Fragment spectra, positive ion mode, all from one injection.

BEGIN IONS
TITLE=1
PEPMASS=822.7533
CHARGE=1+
563.5026 100 C36H67O4+
523.4716 53 C33H63O4+
551.5029 29 C35H67O4+
549.4871 28 C35H65O4+
535.4714 26 C34H63O4+
537.4872 15 C34H65O4+
95.0852 12 C7H11+
577.5182 9 C37H69O4+
109.1008 7 C8H13+
591.5329 5 C38H71O4+
97.1009 5 C7H13+
123.1165 4 C9H15+
111.1164 4
121.1009 3
89.0594 3
507.4410 2
135.1165 2
END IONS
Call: Level 3: TG 48:1 | C51H96O6 | [M+NH4]+. Sum composition; the individual chains are not resolved. RT 12.2 min. CE 35.

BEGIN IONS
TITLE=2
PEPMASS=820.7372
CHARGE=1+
549.4873 100 C35H65O4+
547.4714 63 C35H63O4+
577.5171 60 C37H69O4+
521.4556 60 C33H61O4+
802.7982 36
89.0594 34
133.0857 34
575.5005 34 C37H67O4+
523.4719 31 C33H63O4+
535.4725 27
95.0853 23 C7H11+
563.5046 22
121.1007 16 C9H13+
551.5023 16 C35H67O4+
177.1117 14
635.3833 13
648.3764 12
295.2863 11
475.3348 11
304.8437 11
319.2404 10 C24H31+
420.7485 10
END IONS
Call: Best ion formula, uncertain: C51H98NO6+. RT 12.2 min. CE 35.

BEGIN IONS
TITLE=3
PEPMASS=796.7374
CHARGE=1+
523.4712 100 C33H63O4+
537.4868 73 C34H65O4+
551.5025 39 C35H67O4+
509.4561 13 C32H61O4+
95.0851 10 C7H11+
109.1007 7 C8H13+
123.1164 5 C9H15+
495.4392 4 C31H59O4+
227.2002 4
97.1008 3
565.5181 3
467.7780 2
END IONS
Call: Lipid: TG 46:0 (C49H94O6, [M+NH4]+). RT 12.3 min. CE 35.

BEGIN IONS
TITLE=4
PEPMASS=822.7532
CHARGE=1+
549.4867 100 C35H65O4+
523.4712 70 C33H63O4+
563.5021 64 C36H67O4+
551.5021 48 C35H67O4+
577.5175 45 C37H69O4+
535.4710 25 C34H63O4+
537.4863 25 C34H65O4+
95.0851 16 C7H11+
109.1008 11 C8H13+
565.5186 10 C36H69O4+
97.1008 6 C7H13+
123.1164 6 C9H15+
521.4557 5 C33H61O4+
509.4550 5 C32H61O4+
121.1008 4 C9H13+
89.0593 4
265.2515 4
135.1164 4
137.1322 4
111.1164 3
149.1319 3
591.5307 3
END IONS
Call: Lipid: TG 48:1 (C51H96O6, [M+NH4]+). Only the total of carbons and double bonds is known. RT 12.3 min. CE 35.

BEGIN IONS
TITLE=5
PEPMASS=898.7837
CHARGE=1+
599.5027 100 C39H67O4+
601.5184 95 C39H69O4+
603.5330 71 C39H71O4+
470.3684 48
469.3651 46 C31H49O3+
577.5181 36 C37H69O4+
95.0852 22 C7H11+
625.5194 17 C41H69O4+
339.2888 17 C21H39O3+
551.4996 15
109.1009 15 C8H13+
881.7565 13 C57H101O6+ (NH3 lost)
135.1164 12 C10H15+
121.1007 10 C9H13+
261.2213 10 C18H29O+
93.0697 10 C7H9+
105.0695 10 C8H9+
579.5317 9 C37H71O4+
773.1390 9
107.0851 8 C8H11+
648.8771 8
123.1167 8 C9H15+
END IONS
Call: [M+NH4]+ of TG 54:5, C57H100O6 (rule-based lipid annotation). RT 12.2 min. CE 35.

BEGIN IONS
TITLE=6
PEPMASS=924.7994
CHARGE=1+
603.5339 100 C39H71O4+
625.5178 69 C41H69O4+
577.5175 41 C37H69O4+
651.5338 40 C43H71O4+
339.2894 21 C21H39O3+
95.0852 19 C7H11+
133.0855 15
907.7708 15 C59H103O6+ (NH3 lost)
109.1008 14 C8H13+
121.1008 13 C9H13+
203.1787 13 C15H23+
105.0695 11 C8H9+
133.1012 10
313.2515 10 C22H33O+
135.1164 9 C10H15+
161.1316 9 C12H17+
575.4993 9
490.3281 9
145.1006 9 C11H13+
771.7582 9 C52H99O3+
522.0015 9
682.9223 8
END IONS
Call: triacylglycerol; TG 56:6; C59H102O6; [M+NH4]+. RT 12.3 min. CE 35.

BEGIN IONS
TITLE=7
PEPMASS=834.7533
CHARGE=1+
563.5023 100 C36H67O4+
535.4715 82 C34H63O4+
561.4867 76 C36H65O4+
575.5024 65 C37H67O4+
549.4870 57 C35H65O4+
537.4868 35 C34H65O4+
577.5180 25 C37H69O4+
547.4713 18 C35H63O4+
95.0851 17 C7H11+
589.5181 16 C38H69O4+
591.5336 12 C38H71O4+
109.1007 11 C8H13+
133.0854 9
121.1007 9 C9H13+
135.1164 8 C10H15+
123.1164 7 C9H15+
89.0593 7
97.1008 6 C7H13+
149.1320 5 C11H17+
107.0851 5 C8H11+
219.2102 5 C16H27+
265.2521 5 C18H33O+
END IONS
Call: Level 3: TG 49:2 | C52H96O6 | [M+NH4]+. RT 12.2 min. CE 35.

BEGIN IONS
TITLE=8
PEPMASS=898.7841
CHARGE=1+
599.5020 100 C39H67O4+
601.5181 68 C39H69O4+
603.5338 53 C39H71O4+
95.0851 18 C7H11+
121.1006 14 C9H13+
339.2888 13 C21H39O3+
881.7549 10 C57H101O6+ (NH3 lost)
135.1163 10 C10H15+
577.5178 10 C37H69O4+
93.0694 9 C7H9+
625.5179 8 C41H69O4+
107.0851 7 C8H11+
243.2100 7 C18H27+
109.1008 7 C8H13+
261.2208 7 C18H29O+
265.2519 7 C18H33O+
133.1007 6
161.1321 5 C12H17+
263.2360 5 C18H31O+
97.1008 5 C7H13+
149.1321 5 C11H17+
575.5002 5 C37H67O4+
END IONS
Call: [M+NH4]+ of TG 54:5, C57H100O6 (rule-based lipid annotation). RT 12.2 min. CE 35.

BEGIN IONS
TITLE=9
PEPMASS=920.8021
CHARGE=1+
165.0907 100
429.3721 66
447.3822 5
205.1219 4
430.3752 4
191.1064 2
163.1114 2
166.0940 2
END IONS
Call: Unknown. RT 12.3 min. CE 35.

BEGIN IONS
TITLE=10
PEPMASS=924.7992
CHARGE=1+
603.5334 100 C39H71O4+
625.5178 45 C41H69O4+
339.2893 25 C21H39O3+
203.1789 15 C15H23+
95.0851 15 C7H11+
287.2364 10 C20H31O+
269.2256 10 C20H29+
133.1008 8
97.1007 8 C7H13+
121.1007 8 C9H13+
135.1162 7 C10H15+
265.2517 7 C18H33O+
105.0697 6 C8H9+
107.0851 5 C8H11+
119.0851 5 C9H11+
165.0903 5 C10H13O2+
109.1009 5 C8H13+
147.1165 5 C11H15+
161.1320 5 C12H17+
149.1320 4
143.0852 4
501.7562 3
END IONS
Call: Ion C59H106NO6+, likely [M+NH4]+ of C59H102O6; structure open. Class: Glycerolipids. RT 12.4 min. CE 35.

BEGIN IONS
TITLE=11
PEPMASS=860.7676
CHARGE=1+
561.4867 100 C36H65O4+
589.5195 85
575.5018 78 C37H67O4+
133.0856 65
563.5023 49 C36H67O4+
843.6399 44
177.1119 29
587.5033 24 C38H67O4+
95.0852 21 C7H11+
601.5192 19 C39H69O4+
603.5325 19 C39H71O4+
547.4689 19 C35H63O4+
571.6154 17 C41H79+
340.0200 16
341.3422 16
712.1603 15
347.1584 15
135.1165 15 C10H15+
591.5370 15
674.0503 15
291.9633 14
121.1008 14 C9H13+
END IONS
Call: Ion C54H102NO6+, likely [M+NH4]+ of C54H98O6; structure open. RT 12.4 min. CE 35.

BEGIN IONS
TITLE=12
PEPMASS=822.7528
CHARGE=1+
549.4869 100 C35H65O4+
523.4713 57 C33H63O4+
577.5178 49 C37H69O4+
551.5024 27 C35H67O4+
563.5026 9 C36H67O4+
95.0854 9 C7H11+
109.1010 6 C8H13+
537.4865 4
535.4710 4
521.4557 4
97.1010 3
123.1167 3
121.1010 2
265.2523 2
135.1167 2
313.2736 2
END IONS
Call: Level 3: TG 48:1 | C51H96O6 | [M+NH4]+. RT 12.4 min. CE 35.

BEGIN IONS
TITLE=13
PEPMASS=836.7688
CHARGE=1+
563.5022 100 C36H67O4+
577.5176 83 C37H69O4+
537.4867 80 C34H65O4+
549.4868 49 C35H65O4+
565.5180 30 C36H69O4+
551.5023 22 C35H67O4+
591.5325 20 C38H71O4+
95.0851 20 C7H11+
89.0593 15
109.1007 13 C8H13+
133.0854 10
177.1117 8
97.1009 7 C7H13+
535.4719 7 C34H63O4+
123.1163 7 C9H15+
521.4567 7 C33H61O4+
313.2741 5
579.5320 4 C37H71O4+
265.2516 4 C18H33O+
135.1163 4 C10H15+
631.7629 3
221.1375 3
END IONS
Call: Level 3: TG 49:1 | C52H98O6 | [M+NH4]+. Sum composition; the individual chains are not resolved. RT 12.4 min. CE 35.

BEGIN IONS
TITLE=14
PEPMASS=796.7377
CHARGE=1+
538.4904 100
524.4749 67
537.4869 39 C34H65O4+
523.4717 35 C33H63O4+
552.5057 14
95.0851 12 C7H11+
510.4601 9
109.1007 8 C8H13+
551.5026 5 C35H67O4+
509.4549 4 C32H61O4+
670.4612 3
97.1007 3
123.1165 3
373.9122 3
617.7097 3
373.8859 3
361.0340 3
133.0857 2
346.8261 2
137.1317 2
275.3293 2
340.3780 2
END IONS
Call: triacylglycerol; TG 46:0; C49H94O6; [M+NH4]+. RT 12.2 min. CE 35.

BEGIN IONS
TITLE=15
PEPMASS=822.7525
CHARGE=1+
563.5023 100 C36H67O4+
523.4713 59 C33H63O4+
549.4869 41 C35H65O4+
551.5023 37 C35H67O4+
535.4714 24 C34H63O4+
577.5179 17 C37H69O4+
537.4869 16 C34H65O4+
95.0849 13 C7H11+
109.1005 9 C8H13+
591.5344 6 C38H71O4+
97.1006 6 C7H13+
123.1160 6 C9H15+
565.5186 4 C36H69O4+
111.1161 4
135.1161 4
89.0591 3
121.1004 3
133.0851 3
137.1320 3
507.4400 2
521.4558 2
END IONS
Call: Level 3: TG 48:1 | C51H96O6 | [M+NH4]+. RT 12.3 min. CE 35.

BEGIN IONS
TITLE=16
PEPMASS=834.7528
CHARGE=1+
563.5022 100 C36H67O4+
549.4869 82 C35H65O4+
577.5173 71 C37H69O4+
535.4709 67 C34H63O4+
561.4860 50 C36H65O4+
89.0593 50
133.0853 44
575.5027 24 C37H67O4+
537.4894 23
817.5865 23
95.0851 21 C7H11+
177.1117 21
547.4711 20 C35H63O4+
121.1007 16 C9H13+
109.1009 16 C8H13+
339.2872 10 C21H39O3+
135.1164 10 C10H15+
816.8215 10
89.0620 10
437.7465 10
398.0081 9
97.1008 9 C7H13+
END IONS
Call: Ion C52H100NO6+, likely [M+NH4]+ of C52H96O6; structure open. Class: Glycerolipids. RT 12.4 min. CE 35.

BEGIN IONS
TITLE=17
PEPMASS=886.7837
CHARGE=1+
587.5020 100 C38H67O4+
589.5176 82 C38H69O4+
601.5183 61 C39H69O4+
591.5339 29 C38H71O4+
95.0852 29 C7H11+
599.5007 26 C39H67O4+
615.5332 20 C40H71O4+
93.0696 15 C7H9+
121.1009 14 C9H13+
565.5186 14 C36H69O4+
575.5078 13
109.1010 13 C8H13+
554.6737 12
847.2092 12
135.1163 12 C10H15+
559.9380 12
292.7547 10
208.1812 10
230.8372 10
165.0908 9 C10H13O2+
178.0865 9 C10H12NO2+
149.1382 8
END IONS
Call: Lipid: TG 53:4 (C56H100O6, [M+NH4]+). RT 12.3 min. CE 35.

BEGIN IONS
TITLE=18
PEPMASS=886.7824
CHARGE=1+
589.5177 100 C38H69O4+
587.5023 72 C38H67O4+
601.5185 48 C39H69O4+
95.0852 28 C7H11+
599.5026 24 C39H67O4+
109.1008 12 C8H13+
264.2688 12 C18H34N+
123.1165 11 C9H15+
241.1519 10
764.4708 10
884.1257 10
652.0427 10
350.0476 10
615.5381 9
880.0525 9
356.1146 9
575.6923 9
549.5076 8
135.1166 8 C10H15+
247.0093 8
163.8457 7
97.1008 6 C7H13+
END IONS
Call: [M+NH4]+ of TG 53:4, C56H100O6 (rule-based lipid annotation). RT 12.2 min. CE 35.

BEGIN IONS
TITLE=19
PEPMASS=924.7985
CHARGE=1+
651.5333 100 C43H71O4+
575.5025 93 C37H67O4+
625.5186 87 C41H69O4+
627.5333 76 C41H71O4+
133.0857 50
95.0853 41 C7H11+
315.2661 37
243.0779 35
278.8237 34
189.7904 32
211.9512 30
210.2067 30
121.1012 28 C9H13+
135.1170 28 C10H15+
119.0856 27 C9H11+
109.1008 26 C8H13+
97.1009 25 C7H13+
115.8496 20
END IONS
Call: Ion C59H106NO6+, likely [M+NH4]+ of C59H102O6; structure open. RT 12.2 min. CE 35.

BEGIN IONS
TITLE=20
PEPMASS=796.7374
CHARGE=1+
524.4747 100
552.5062 50
523.4713 46 C33H63O4+
538.4902 31
551.5020 13 C35H67O4+
537.4868 12 C34H65O4+
95.0851 9 C7H11+
109.1009 6 C8H13+
510.4599 5
509.4531 4 C32H61O4+
123.1163 4
298.0606 3
586.9933 3
239.2368 3
675.4647 3
597.7635 3
292.2345 3
136.9880 3
228.2054 3
137.1315 3
227.2010 3
211.2066 3
END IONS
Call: Lipid: TG 46:0 (C49H94O6, [M+NH4]+). RT 12.4 min. CE 35.

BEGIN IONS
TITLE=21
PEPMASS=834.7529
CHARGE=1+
563.5024 100 C36H67O4+
535.4713 71 C34H63O4+
549.4867 67 C35H65O4+
561.4865 66 C36H65O4+
577.5178 61 C37H69O4+
575.5028 34 C37H67O4+
95.0851 20 C7H11+
537.4865 19 C34H65O4+
133.0854 18
547.4709 17 C35H63O4+
89.0593 15
109.1007 14 C8H13+
135.1163 13 C10H15+
817.5873 12
313.2731 12 C19H37O3+
589.5185 12 C38H69O4+
121.1007 11 C9H13+
591.5329 9 C38H71O4+
521.4558 9 C33H61O4+
97.1007 8 C7H13+
123.1165 8 C9H15+
177.1116 8
END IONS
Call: Level 3: TG 49:2 | C52H96O6 | [M+NH4]+. RT 12.3 min. CE 35.

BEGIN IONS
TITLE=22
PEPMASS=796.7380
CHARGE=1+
537.4866 100 C34H65O4+
523.4711 57 C33H63O4+
551.5023 13 C35H67O4+
509.4559 12 C32H61O4+
95.0851 7 C7H11+
109.1007 5 C8H13+
123.1165 4
264.2678 3
97.1008 3
END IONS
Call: triacylglycerol; TG 46:0; C49H94O6; [M+NH4]+. RT 12.2 min. CE 35.

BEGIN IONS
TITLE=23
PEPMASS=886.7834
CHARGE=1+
589.5179 100 C38H69O4+
587.5026 77 C38H67O4+
601.5178 61 C39H69O4+
599.5026 34 C39H67O4+
95.0852 16 C7H11+
591.5337 12 C38H71O4+
121.1008 12 C9H13+
109.1008 12 C8H13+
265.2516 10 C18H33O+
615.5369 9
135.1163 9 C10H15+
93.0697 9 C7H9+
575.5023 8 C37H67O4+
563.5015 7 C36H67O4+
263.2367 6 C18H31O+
245.2264 6 C18H29+
327.2881 6 C20H39O3+
369.2726 6
317.2470 6 C21H33O2+
429.2047 6
869.7596 5 C56H101O6+ (NH3 lost)
149.1320 5 C11H17+
END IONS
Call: Lipid: TG 53:4 (C56H100O6, [M+NH4]+). Sum composition; the individual chains are not resolved. RT 12.3 min. CE 35.

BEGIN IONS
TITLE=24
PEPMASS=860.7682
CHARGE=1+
561.4864 100 C36H65O4+
575.5023 72 C37H67O4+
563.5025 69 C36H67O4+
589.5181 66 C38H69O4+
601.5179 38 C39H69O4+
587.5021 34 C38H67O4+
603.5340 25 C39H71O4+
95.0851 20 C7H11+
133.0854 13
109.1007 10 C8H13+
121.1007 9 C9H13+
573.4882 9
577.5172 8 C37H69O4+
97.1007 8 C7H13+
135.1163 8 C10H15+
547.4718 8 C35H63O4+
843.6370 7
123.1163 7 C9H15+
177.1117 6
107.0851 5 C8H11+
565.5191 5 C36H69O4+
149.1321 5 C11H17+
END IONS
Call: triacylglycerol; TG 51:3; C54H98O6; [M+NH4]+. RT 12.3 min. CE 35.

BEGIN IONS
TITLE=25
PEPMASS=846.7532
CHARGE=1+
575.5027 100 C37H67O4+
547.4714 59 C35H63O4+
549.4879 55 C35H65O4+
573.4871 54 C37H65O4+
577.5180 31 C37H69O4+
561.4878 23 C36H65O4+
603.5350 22 C39H71O4+
551.5044 22
95.0853 20 C7H11+
313.2729 17 C19H37O3+
589.5181 14 C38H69O4+
121.1011 13 C9H13+
245.2260 10 C18H29+
339.2904 8
109.1008 8 C8H13+
97.1008 8 C7H13+
93.0697 7 C7H9+
646.8790 6
135.1161 6 C10H15+
375.1390 6
338.8358 6
261.2217 6
END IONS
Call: Ion C53H100NO6+, likely [M+NH4]+ of C53H96O6; structure open. RT 12.2 min. CE 35.

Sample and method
Species: Homo sapiens
Instrument: Obitrap ID-X Tribrid
Method: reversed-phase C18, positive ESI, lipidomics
Time: 219 days post-mortem
Clinical group: deceased body donor
Material: tibial bone
Decomposition stage: Skeletonised
Study: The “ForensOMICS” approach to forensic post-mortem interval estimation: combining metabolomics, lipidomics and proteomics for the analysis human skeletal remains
